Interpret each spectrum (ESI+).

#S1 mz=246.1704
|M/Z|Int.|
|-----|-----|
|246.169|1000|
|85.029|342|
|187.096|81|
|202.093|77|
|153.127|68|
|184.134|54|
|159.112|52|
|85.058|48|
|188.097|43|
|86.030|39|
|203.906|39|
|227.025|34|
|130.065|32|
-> Composition C12H24NO4+; not identified further. (p = 0.98). Observed at 126 s.
Annotated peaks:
m/z 246.169 C12H24NO4+ (precursor)
m/z 187.096 C9H15O4+ loss of C3H9N
m/z 153.127 C10H17O+ loss of C2H7NO3
m/z 130.065 C9H8N+ loss of C3H16O4
m/z 85.029 C4H5O2+ loss of C8H19NO2

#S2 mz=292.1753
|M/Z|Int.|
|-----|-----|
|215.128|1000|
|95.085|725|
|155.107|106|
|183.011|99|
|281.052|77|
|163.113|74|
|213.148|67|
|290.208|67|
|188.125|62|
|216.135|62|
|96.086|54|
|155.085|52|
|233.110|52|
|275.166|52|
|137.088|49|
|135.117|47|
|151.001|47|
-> Likely formula C13H22O6 ([M+NH4]+, ion C13H26NO6+). (p = 0.96). Observed at 258 s.
Annotated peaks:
m/z 215.128 C11H19O4+ loss of C2H7NO2
m/z 213.148 C12H21O3+ loss of CH5NO3
m/z 155.107 C9H15O2+ loss of C4H11NO4
m/z 155.085 C12H11+ loss of CH15NO6
m/z 135.117 C10H15+ loss of C3H11NO6
m/z 95.085 C7H11+ loss of C6H15NO6
Possible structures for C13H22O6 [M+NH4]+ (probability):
2,2-bis(acetyloxymethyl)pentyl acetate, CCCC(COC(C)=O)(COC(C)=O)COC(C)=O (0.10)
CCCCC(OC(C)=O)C(COC(C)=O)OC(C)=O (in silico) (0.09)
(3,5-diacetyloxy-2,4-dimethylpentyl) acetate, CC(=O)OCC(C)C(OC(C)=O)C(C)COC(C)=O (0.03)
4,5-diacetyloxyheptan-3-yl acetate, CCC(OC(C)=O)C(OC(C)=O)C(CC)OC(C)=O (0.03)
not listed (0.75)

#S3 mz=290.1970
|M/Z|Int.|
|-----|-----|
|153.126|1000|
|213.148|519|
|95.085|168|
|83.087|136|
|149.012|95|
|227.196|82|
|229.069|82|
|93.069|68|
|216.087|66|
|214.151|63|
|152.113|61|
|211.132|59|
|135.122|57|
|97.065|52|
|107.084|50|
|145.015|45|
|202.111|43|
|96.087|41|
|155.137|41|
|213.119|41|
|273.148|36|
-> Likely formula C14H24O5 ([M+NH4]+, ion C14H28NO5+). (p = 0.93). Observed at 262 s.
Annotated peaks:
m/z 213.148 C12H21O3+ loss of C2H7NO2
m/z 211.132 C12H19O3+ loss of C2H9NO2
m/z 153.126 C10H17O+ loss of C4H11NO4
m/z 107.084 C8H11+ loss of C6H17NO5
m/z 97.065 C6H9O+ loss of C8H19NO4
m/z 95.085 C7H11+ loss of C7H17NO5
m/z 93.069 C7H9+ loss of C7H19NO5

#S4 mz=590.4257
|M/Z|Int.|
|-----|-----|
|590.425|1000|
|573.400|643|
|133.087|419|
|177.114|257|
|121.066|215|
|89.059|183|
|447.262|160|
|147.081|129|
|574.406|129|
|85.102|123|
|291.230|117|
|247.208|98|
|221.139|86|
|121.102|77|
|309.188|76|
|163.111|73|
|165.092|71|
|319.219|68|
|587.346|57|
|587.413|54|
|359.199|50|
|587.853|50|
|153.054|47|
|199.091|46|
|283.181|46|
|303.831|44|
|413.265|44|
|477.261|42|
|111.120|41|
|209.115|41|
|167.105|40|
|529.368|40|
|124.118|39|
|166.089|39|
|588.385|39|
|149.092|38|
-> Composition C31H60NO9+; not identified further. (p = 0.99). Observed at 385 s.
Annotated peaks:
m/z 590.425 C31H60NO9+ (precursor)
m/z 573.400 C31H57O9+ loss of NH3
m/z 291.230 C19H31O2+
m/z 163.111 C11H15O+
m/z 153.054 C8H9O3+
m/z 147.081 C10H11O+
m/z 85.102 C6H13+

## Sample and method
Organism or sample type: Homo sapiens
Mass spectrometer: maXis
Preparation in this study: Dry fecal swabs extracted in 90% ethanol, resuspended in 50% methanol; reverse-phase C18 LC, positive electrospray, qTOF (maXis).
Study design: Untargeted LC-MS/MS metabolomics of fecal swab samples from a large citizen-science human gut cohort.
Clinical group: unhealthy (not otherwise specified)
Extract: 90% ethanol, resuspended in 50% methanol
Material: feces
Project: AmericanGut3K dataset
Keywords: Fecal
